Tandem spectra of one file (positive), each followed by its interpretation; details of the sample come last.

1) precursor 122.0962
mid-size peaks, 5-25%: 106.0702, 122.0965 [C8H12N+ precursor] | big peaks, >25%: 105.0688 [C8H9+]
Annotation: Composition C8H12N+; not identified further. Confidence 0.92. Elutes at 6.5 min.

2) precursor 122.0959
small peaks, <5%: 103.0602, 107.0939 | mid-size peaks, 5-25%: 106.0761, 117.0068, 122.0947 | big peaks, >25%: 105.0699 [C8H9+]
Annotation: Composition C8H12N+; not identified further. Confidence 1.00. Elutes at 6.7 min.

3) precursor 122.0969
small peaks, <5%: 106.0697 | mid-size peaks, 5-25%: 79.0624, 103.0478, 110.0148 | big peaks, >25%: 105.0705 [C8H9+], 122.0956 [C8H12N+ precursor]
Annotation: Composition C8H12N+; not identified further. Class: Benzene and substituted derivatives. Confidence 1.00. Elutes at 6.7 min.

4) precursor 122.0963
small peaks, <5%: 106.0707 | mid-size peaks, 5-25%: 105.8741, 122.0975 [C8H12N+ precursor] | big peaks, >25%: 105.0693 [C8H9+]
Annotation: Composition C8H12N+; not identified further. Confidence 1.00. Elutes at 7.0 min.

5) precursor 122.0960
small peaks, <5%: 80.9270 | mid-size peaks, 5-25%: 122.0943 | big peaks, >25%: 105.0700 [C8H9+]
Annotation: Composition C8H12N+; not identified further. Class: Benzene and substituted derivatives. Confidence 0.99. Elutes at 7.0 min.

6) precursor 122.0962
small peaks, <5%: 79.0538 [C6H7+], 98.0081, 105.0322, 106.0737, 107.0785 | mid-size peaks, 5-25%: 103.0539, 122.0952 [C8H12N+ precursor] | big peaks, >25%: 105.0698 [C8H9+]
Annotation: Composition C8H12N+; not identified further. Class: Benzene and substituted derivatives. Confidence 1.00. Elutes at 7.0 min.

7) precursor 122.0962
small peaks, <5%: 79.0515, 105.1386 | mid-size peaks, 5-25%: 83.0620, 98.0190, 122.0964 [C8H12N+ precursor] | big peaks, >25%: 105.0693 [C8H9+]
Annotation: Composition C8H12N+; not identified further. Confidence 1.00. Elutes at 7.1 min.

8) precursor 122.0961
mid-size peaks, 5-25%: 94.0620, 101.0099, 106.0723 | big peaks, >25%: 105.0700 [C8H9+], 122.0961 [C8H12N+ precursor]
Annotation: Composition C8H12N+; not identified further. Confidence 1.00. Elutes at 7.2 min.

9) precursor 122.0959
small peaks, <5%: 79.0549 [C6H7+] | big peaks, >25%: 105.0688 [C8H9+], 122.0966 [C8H12N+ precursor]
Annotation: Composition C8H12N+; not identified further. Class: Benzene and substituted derivatives. Confidence 1.00. Elutes at 7.3 min.

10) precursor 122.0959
small peaks, <5%: 79.0523, 94.0660 [C6H8N+], 101.0082, 106.9064 | big peaks, >25%: 105.0685 [C8H9+], 122.0969 [C8H12N+ precursor]
Annotation: Composition C8H12N+; not identified further. Confidence 1.00. Elutes at 7.3 min.

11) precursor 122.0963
small peaks, <5%: 106.9270 | mid-size peaks, 5-25%: 79.0546 [C6H7+], 105.0437, 106.0819, 110.0164 | big peaks, >25%: 105.0695 [C8H9+], 122.0981
Annotation: Composition C8H12N+; not identified further. Class: Benzene and substituted derivatives. Confidence 1.00. Elutes at 7.4 min.

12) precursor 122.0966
mid-size peaks, 5-25%: 106.0752 | big peaks, >25%: 105.0694 [C8H9+], 122.0972 [C8H12N+ precursor]
Annotation: Composition C8H12N+; not identified further. Class: Benzene and substituted derivatives. Confidence 0.99. Elutes at 7.5 min.

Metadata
Species named by the depositors: Homo sapiens
Mass spectrometer: maXis
Run details: strain: Prevotella nigrescens F0103; method: C18 reverse phase, positive ESI, maXis Impact HD; setting: anaerobic; material: culture supernatant; medium: reinforced clostridial medium; extract: SPE, 100% methanol elution
Title: HMP cultures full set
Accession: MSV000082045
